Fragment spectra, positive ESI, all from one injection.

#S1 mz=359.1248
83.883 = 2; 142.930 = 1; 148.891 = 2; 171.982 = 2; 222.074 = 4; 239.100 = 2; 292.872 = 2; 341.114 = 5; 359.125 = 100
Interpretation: Not annotated. RT 6.9 min. Energy setting: 35.

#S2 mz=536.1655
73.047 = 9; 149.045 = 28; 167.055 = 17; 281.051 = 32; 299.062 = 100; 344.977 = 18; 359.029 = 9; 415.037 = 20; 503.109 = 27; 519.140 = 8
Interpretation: Unknown. RT 6.9 min. Energy setting: 35.

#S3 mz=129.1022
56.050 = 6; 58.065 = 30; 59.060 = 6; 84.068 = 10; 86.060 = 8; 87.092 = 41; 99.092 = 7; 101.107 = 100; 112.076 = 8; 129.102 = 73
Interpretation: Ion C6H13N2O+, likely [M+H]+ of C6H12N2O; structure open. Confidence 0.98. RT 6.9 min. Energy setting: 35.
Candidates for C6H12N2O [M+H]+, with the chance of each: 35% 4-methylpiperazine-1-carbaldehyde, CN1CCN(C=O)CC1; 4% 1-Acetylpiperazine, CC(=O)N1CCNCC1; 61% other
Fragment ions: 56.050 C3H6N+; 58.065 C3H8N+; 59.060 C2H7N2+; 86.060 C4H8NO+; 87.092 C4H11N2+; 99.092 C5H11N2+; 101.107 C5H13N2+; 112.076 C6H10NO+; 129.102 C6H13N2O+ (precursor)

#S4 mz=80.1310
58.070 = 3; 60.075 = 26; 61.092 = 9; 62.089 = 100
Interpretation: No annotation. RT 6.9 min. Energy setting: 35.

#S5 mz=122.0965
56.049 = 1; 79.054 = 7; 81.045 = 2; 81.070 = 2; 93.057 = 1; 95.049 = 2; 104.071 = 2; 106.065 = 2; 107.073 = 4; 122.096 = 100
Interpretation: Ion C8H12N+, likely [M+H]+ of C8H11N; structure open. Confidence 0.97. RT 6.9 min. Energy setting: 35.
Candidates for C8H11N [M+H]+, with the chance of each: 40% 2,4,6-Trimethylpyridine, Cc1cc(C)nc(C)c1; 6% 2,3,6-trimethylpyridine, Cc1ccc(C)c(C)n1; 54% other
Fragment ions: 56.049 C3H6N+; 79.054 C6H7+; 81.070 C6H9+; 93.057 C6H7N+•; 106.065 C7H8N+; 107.073 C7H9N+•; 122.096 C8H12N+ (precursor)

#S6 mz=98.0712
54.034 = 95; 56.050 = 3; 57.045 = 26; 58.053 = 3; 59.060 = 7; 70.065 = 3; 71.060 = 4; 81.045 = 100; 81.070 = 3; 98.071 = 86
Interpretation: Ion C4H8N3+, likely [M+H]+ of C4H7N3; structure open. Confidence 0.83. RT 6.9 min. Energy setting: 35.
Fragment ions: 54.034 C3H4N+; 57.045 C2H5N2+; 59.060 C2H7N2+; 81.045 C4H5N2+; 98.071 C4H8N3+ (precursor)

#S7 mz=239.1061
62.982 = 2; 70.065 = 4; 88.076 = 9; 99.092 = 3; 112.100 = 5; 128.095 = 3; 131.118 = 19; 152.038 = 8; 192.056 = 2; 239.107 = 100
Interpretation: Putatively 4-(2-Hydroxyethyl)-1-piperazineethanesulfonic acid (C8H18N2O4S, [M+H]+): C(CO)N1CCN(CCS(=O)(=O)O)CC1. RT 6.9 min. Energy setting: 35.
Fragment ions: 70.065 C4H8N+; 88.076 C4H10NO+; 99.092 C5H11N2+; 131.118 C6H15N2O+ from *N1CCN(CCO)CC1; 152.038 C4H10NO3S+; 239.107 C8H19N2O4S+ (precursor)

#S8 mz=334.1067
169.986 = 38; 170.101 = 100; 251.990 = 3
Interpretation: No confident match or formula. RT 6.9 min. Energy setting: 35.

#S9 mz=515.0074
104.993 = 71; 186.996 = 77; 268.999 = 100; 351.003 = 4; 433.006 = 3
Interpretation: Not annotated. RT 6.9 min. Energy setting: 35.

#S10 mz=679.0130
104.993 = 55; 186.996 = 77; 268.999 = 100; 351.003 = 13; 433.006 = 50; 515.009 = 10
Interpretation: Unknown. RT 6.9 min. Energy setting: 35.

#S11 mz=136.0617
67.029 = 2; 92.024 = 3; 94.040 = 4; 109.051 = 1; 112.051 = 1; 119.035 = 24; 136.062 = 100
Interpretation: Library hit: Adenine; C5H5N5; [M+H]+; Nc1ncnc2[nH]cnc12. Stereochemistry is not determined. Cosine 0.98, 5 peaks. RT 7.0 min. Energy setting: 35.
Fragment ions: 67.029 C3H3N2+; 92.024 C4H2N3+; 94.040 C4H4N3+; 109.051 C4H5N4+; 119.035 C5H3N4+; 136.062 C5H6N5+ (precursor)

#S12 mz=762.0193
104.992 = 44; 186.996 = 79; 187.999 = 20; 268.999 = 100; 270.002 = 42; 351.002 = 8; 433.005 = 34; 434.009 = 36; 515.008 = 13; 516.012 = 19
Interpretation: Not annotated. RT 7.0 min. Energy setting: 35.

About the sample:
Species: Homo sapiens
MS platform: Thermo Orbitrap Fusion Lumos Tribrid
Clinical group: leukemia
Method: HILIC positive mode
Material: pre-infusion CD19 CAR-T cells
Sample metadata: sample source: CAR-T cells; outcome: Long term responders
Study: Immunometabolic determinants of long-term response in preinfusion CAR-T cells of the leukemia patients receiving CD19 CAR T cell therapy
